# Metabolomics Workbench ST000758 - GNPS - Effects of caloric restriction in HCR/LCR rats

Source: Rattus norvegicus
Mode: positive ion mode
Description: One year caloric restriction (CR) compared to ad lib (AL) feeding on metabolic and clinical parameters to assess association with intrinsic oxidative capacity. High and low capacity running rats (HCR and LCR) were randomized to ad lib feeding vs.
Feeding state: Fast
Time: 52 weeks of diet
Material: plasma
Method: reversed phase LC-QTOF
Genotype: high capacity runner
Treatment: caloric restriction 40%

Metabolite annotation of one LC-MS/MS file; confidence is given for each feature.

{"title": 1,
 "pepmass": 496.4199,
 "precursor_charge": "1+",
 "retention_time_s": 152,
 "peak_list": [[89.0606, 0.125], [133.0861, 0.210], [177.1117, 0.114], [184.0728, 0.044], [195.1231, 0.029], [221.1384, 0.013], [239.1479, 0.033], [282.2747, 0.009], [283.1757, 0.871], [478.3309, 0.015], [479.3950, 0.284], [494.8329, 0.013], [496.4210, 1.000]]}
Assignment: C26H58NO7+; most likely C26H54O7 as [M+NH4]+. No structure assigned. Likely class: Organooxygen compounds. Confidence 0.99.
Possible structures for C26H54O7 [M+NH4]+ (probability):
3,6,9,12,15,18-Hexaoxadotriacontan-1-ol, CCCCCCCCCCCCCCOCCOCCOCCOCCOCCOCCO: 0.30
CCCCCCCCCCCCC(C)OCCOCCOCCOCCOCCOCCO (in silico): 0.07
other: 0.63
Peak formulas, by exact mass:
283.1757 C12H27O7+
479.3950 C26H55O7+ loss of NH3
496.4210 precursor

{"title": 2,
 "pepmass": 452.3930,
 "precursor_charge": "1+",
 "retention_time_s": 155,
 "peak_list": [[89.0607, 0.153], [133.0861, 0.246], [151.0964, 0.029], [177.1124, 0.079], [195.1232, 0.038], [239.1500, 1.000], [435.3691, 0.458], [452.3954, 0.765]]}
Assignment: C24H54NO6+; most likely C24H50O6 as [M+NH4]+. No structure assigned. Likely class: Organooxygen compounds. Confidence 0.98.
Possible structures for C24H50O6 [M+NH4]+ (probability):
CCCCCCCCCCCCCCOCCOCCOCCOCCOCCO: 0.43
CCCCCCCCCCCCC(C)OCCOCCOCCOCCOCCO (in silico): 0.05
other: 0.52
Peak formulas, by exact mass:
239.1500 C10H23O6+
435.3691 C24H51O6+ loss of NH3
452.3954 precursor

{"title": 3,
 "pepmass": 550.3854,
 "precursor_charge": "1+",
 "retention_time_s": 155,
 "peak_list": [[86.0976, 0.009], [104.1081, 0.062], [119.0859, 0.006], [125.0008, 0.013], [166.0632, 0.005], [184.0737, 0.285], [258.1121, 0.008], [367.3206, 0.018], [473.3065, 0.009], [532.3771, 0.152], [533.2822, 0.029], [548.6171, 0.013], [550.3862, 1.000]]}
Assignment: Lipid: LPC 20:1 (C28H56NO7P, [M+H]+). Double-bond position and branching are not determined.
Peak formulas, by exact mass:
104.1081 C5H14NO+
125.0008 C2H6O4P+
184.0737 C5H15NO4P+
367.3206 C23H43O3+
532.3771 C28H55NO6P+ loss of H2O
550.3862 precursor

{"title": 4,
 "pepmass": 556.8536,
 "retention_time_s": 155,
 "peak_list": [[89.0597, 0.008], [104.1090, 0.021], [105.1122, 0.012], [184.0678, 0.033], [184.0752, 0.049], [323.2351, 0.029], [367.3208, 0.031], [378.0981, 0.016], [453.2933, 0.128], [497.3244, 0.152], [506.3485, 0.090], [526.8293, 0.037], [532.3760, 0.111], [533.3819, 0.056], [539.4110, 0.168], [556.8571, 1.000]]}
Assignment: Unknown.

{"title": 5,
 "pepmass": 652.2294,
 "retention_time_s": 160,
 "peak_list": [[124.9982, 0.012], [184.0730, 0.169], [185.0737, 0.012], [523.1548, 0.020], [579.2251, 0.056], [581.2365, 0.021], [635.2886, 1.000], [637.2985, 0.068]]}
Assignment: Unknown.

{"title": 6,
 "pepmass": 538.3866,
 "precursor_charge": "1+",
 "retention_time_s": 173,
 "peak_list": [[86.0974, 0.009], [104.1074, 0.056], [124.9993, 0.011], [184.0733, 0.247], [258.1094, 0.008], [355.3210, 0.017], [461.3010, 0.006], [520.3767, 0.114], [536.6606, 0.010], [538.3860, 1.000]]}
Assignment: [M+H]+ of LPC 19:0, C27H56NO7P (rule-based lipid annotation). Branching and the place of the chain on the backbone are not determined.
Peak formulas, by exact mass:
104.1074 C5H14NO+
124.9993 C2H6O4P+
184.0733 C5H15NO4P+
355.3210 C22H43O3+
520.3767 C27H55NO6P+ loss of H2O
538.3860 precursor

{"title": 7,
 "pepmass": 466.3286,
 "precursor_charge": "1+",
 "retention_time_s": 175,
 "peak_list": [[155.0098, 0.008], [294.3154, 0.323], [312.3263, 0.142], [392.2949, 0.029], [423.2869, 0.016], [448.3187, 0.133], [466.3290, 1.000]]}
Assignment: C23H49NO6P+; most likely C23H48NO6P as [M+H]+. No structure assigned. Likely class: Glycerophospholipids. Confidence 0.98.
Peak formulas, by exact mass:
294.3154 C20H40N+
312.3263 C20H42NO+
392.2949 C20H43NO4P+ loss of C3H6O2
423.2869 C21H44O6P+ loss of C2H5N
448.3187 C23H47NO5P+ loss of H2O
466.3290 precursor

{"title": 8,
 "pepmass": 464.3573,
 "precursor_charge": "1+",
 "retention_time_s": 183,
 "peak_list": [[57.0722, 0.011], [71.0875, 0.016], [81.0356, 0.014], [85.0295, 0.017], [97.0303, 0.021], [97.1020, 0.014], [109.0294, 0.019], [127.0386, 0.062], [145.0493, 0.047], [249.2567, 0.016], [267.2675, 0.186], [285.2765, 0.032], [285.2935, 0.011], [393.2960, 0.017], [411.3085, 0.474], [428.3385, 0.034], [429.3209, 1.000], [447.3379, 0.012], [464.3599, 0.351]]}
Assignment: C24H50NO7+; most likely C24H46O7 as [M+NH4]+. No structure assigned. Confidence 0.99.
Possible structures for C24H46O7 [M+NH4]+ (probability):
CCCCCCCCCCCCCCCCCC(=O)OCC1OC(O)C(O)C(O)C1O: 0.21
CCCCCCCCCCCCCCCCCC(=O)OC1C(O)OC(CO)C(O)C1O: 0.05
CCCCCCCCCCCCCCCCCC(=O)OC1C(O)C(O)OC(CO)C1O: 0.04
CCCCCCCCCCCCCCCCCC(=O)OC1C(O)C(O)C(O)C(O)C1O: 0.04
CCCCCCCCCCCCCCCCCC(=O)OCC(O)C(O)C(O)C(O)C=O: 0.03
other: 0.63
Peak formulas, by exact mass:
127.0386 C6H7O3+
145.0493 C6H9O4+
267.2675 C18H35O+
429.3209 C24H45O6+ loss of H2O + NH3
464.3599 precursor

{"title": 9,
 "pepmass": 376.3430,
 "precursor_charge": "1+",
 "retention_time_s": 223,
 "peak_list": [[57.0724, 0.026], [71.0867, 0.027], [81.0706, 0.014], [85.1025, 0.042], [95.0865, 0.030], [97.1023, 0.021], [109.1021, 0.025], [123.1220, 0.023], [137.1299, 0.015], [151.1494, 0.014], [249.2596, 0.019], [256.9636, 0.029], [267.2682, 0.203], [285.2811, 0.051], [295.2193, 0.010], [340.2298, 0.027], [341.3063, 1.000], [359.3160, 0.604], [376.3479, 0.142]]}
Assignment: C21H46NO4+; most likely C21H42O4 as [M+NH4]+. No structure assigned. Likely class: Glycerolipids. Confidence 1.00.
Peak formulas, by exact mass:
85.1025 C6H13+
267.2682 C18H35O+
285.2811 C18H37O2+ loss of C3H9NO2
341.3063 C21H41O3+ loss of H2O + NH3
359.3160 C21H43O4+ loss of NH3

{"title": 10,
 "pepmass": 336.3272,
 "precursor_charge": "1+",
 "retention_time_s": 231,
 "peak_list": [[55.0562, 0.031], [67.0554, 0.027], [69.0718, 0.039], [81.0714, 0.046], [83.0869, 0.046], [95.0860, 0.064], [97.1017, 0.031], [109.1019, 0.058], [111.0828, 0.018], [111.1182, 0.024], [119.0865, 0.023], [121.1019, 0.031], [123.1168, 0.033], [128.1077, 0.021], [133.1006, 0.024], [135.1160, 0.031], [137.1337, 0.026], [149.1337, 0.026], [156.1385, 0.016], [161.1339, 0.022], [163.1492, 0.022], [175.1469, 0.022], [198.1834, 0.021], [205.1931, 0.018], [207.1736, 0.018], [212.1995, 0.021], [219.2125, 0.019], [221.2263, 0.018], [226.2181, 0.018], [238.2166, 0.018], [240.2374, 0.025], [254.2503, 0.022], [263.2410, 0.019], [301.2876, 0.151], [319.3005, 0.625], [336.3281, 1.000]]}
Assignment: Composition C22H42NO+; not identified further. Confidence 0.99.
Peak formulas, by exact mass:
67.0554 C5H7+
95.0860 C7H11+
97.1017 C7H13+
109.1019 C8H13+
121.1019 C9H13+
123.1168 C9H15+
137.1337 C10H17+
149.1337 C11H17+
301.2876 C22H37+ loss of H2O + NH3
319.3005 C22H39O+ loss of NH3
336.3281 precursor

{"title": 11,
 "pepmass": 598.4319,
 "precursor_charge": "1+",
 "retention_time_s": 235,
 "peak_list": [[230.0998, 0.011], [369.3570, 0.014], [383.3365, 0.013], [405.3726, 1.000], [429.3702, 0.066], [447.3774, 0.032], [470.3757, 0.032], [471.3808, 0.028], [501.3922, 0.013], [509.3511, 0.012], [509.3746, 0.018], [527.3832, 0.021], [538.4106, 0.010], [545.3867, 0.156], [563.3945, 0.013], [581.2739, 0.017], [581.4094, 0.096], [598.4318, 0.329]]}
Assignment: C33H60NO8+; most likely C33H56O8 as [M+NH4]+. No structure assigned. Confidence 0.95.
Possible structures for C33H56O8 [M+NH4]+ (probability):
CCCCCCCCCCCCCCCCCCCCCc1cc(O)cc(OC2OC(C(=O)O)C(O)C(O)C2O)c1 (in silico): 0.21
other: 0.79
Peak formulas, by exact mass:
405.3726 C27H49O2+
545.3867 C33H53O6+ loss of 2 H2O + NH3
581.4094 C33H57O8+ loss of NH3
598.4318 precursor

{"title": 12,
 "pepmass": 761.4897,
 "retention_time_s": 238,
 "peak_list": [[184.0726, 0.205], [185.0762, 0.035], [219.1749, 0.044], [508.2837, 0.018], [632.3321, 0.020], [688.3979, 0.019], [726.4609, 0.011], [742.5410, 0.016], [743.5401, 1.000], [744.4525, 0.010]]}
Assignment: Not annotated.

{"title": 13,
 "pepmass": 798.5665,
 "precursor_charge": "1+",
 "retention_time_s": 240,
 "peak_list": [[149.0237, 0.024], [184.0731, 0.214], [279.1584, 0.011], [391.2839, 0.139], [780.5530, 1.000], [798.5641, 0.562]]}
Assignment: C44H81NO9P+; most likely C44H80NO9P as [M+H]+. No structure assigned. Likely class: Glycerophospholipids. Confidence 0.91.
Peak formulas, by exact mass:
184.0731 C5H15NO4P+
391.2839 C24H39O4+
780.5530 C44H79NO8P+ loss of H2O
798.5641 precursor

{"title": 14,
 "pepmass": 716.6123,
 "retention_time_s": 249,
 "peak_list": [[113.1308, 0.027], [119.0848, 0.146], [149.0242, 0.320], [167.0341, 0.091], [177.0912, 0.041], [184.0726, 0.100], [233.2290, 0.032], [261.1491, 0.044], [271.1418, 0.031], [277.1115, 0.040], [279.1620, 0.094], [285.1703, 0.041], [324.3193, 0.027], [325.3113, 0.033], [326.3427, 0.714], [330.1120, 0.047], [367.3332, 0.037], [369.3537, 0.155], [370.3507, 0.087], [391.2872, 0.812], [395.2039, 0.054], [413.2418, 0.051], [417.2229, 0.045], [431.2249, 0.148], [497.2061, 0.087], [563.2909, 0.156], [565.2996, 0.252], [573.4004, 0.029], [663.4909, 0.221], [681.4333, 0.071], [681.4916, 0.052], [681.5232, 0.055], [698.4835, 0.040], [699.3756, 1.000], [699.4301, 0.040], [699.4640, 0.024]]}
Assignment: No confident match or formula.

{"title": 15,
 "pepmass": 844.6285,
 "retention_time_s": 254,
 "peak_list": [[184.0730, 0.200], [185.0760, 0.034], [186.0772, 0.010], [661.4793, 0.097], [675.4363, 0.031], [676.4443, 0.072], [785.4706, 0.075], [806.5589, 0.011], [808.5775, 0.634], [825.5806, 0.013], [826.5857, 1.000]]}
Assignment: Not annotated.

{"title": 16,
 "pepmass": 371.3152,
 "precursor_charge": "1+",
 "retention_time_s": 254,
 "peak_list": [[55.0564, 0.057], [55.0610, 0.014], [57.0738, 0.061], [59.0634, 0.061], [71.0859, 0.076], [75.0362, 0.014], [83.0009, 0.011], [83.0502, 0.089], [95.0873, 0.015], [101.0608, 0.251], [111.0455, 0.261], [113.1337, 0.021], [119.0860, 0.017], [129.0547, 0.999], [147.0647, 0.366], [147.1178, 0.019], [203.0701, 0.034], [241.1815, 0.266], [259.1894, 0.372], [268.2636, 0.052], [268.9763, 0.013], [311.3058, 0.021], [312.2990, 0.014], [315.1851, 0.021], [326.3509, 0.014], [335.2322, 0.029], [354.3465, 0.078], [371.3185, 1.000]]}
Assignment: Neutral formula C22H42O4 ([M+H]+); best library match Di(2-ethylhexyl) adipate, SMILES CCCCC(CC)COC(=O)CCCCC(=O)OCC(CC)CCCC. Stereochemistry is not determined. Belongs to Lipids and lipid-like molecules > Fatty Acyls.
Peak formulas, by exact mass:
71.0859 C5H11+
83.0502 C5H7O+
101.0608 C5H9O2+
111.0455 C6H7O2+
129.0547 C6H9O3+
147.0647 C6H11O4+
241.1815 C14H25O3+ from *C(=O)CCCCC(=O)OCC(CC)CCCC
259.1894 C14H27O4+ from *OC(=O)CCCCC(=O)OCC(CC)CCCC
371.3185 precursor

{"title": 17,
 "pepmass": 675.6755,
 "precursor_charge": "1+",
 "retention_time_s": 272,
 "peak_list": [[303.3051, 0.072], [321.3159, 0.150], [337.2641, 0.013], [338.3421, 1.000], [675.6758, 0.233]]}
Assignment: Composition C44H87N2O2+; not identified further. Likely class: Fatty Acyls. Confidence 0.98.
Peak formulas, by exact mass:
303.3051 C22H39+
321.3159 C22H41O+
338.3421 C22H44NO+
675.6758 precursor

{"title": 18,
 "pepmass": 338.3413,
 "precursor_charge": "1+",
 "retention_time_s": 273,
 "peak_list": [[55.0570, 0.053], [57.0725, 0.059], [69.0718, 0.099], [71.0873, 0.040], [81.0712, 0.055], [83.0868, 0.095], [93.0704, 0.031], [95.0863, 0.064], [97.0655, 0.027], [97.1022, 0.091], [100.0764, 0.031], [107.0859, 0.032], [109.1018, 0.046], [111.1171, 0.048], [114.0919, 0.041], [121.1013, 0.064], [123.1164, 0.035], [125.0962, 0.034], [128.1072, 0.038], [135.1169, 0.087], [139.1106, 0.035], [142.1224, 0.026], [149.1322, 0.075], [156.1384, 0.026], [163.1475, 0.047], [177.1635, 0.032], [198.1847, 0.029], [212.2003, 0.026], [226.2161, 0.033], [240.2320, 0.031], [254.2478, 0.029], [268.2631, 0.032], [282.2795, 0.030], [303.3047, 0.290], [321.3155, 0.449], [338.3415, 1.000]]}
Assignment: Composition C22H44NO+; not identified further. Likely class: Fatty Acyls. Confidence 1.00.
Peak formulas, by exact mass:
81.0712 C6H9+
83.0868 C6H11+
93.0704 C7H9+
95.0863 C7H11+
97.0655 C6H9O+
97.1022 C7H13+
100.0764 C5H10NO+
107.0859 C8H11+
109.1018 C8H13+
111.1171 C8H15+
114.0919 C6H12NO+
121.1013 C9H13+
123.1164 C9H15+
125.0962 C8H13O+
128.1072 C7H14NO+
135.1169 C10H15+
142.1224 C8H16NO+
149.1322 C11H17+
156.1384 C9H18NO+
163.1475 C12H19+
177.1635 C13H21+
198.1847 C12H24NO+
212.2003 C13H26NO+
226.2161 C14H28NO+
240.2320 C15H30NO+ loss of C7H14
254.2478 C16H32NO+ loss of C6H12
268.2631 C17H34NO+ loss of C5H10
282.2795 C18H36NO+ loss of C4H8
303.3047 C22H39+ loss of H2O + NH3
321.3155 C22H41O+ loss of NH3
338.3415 precursor
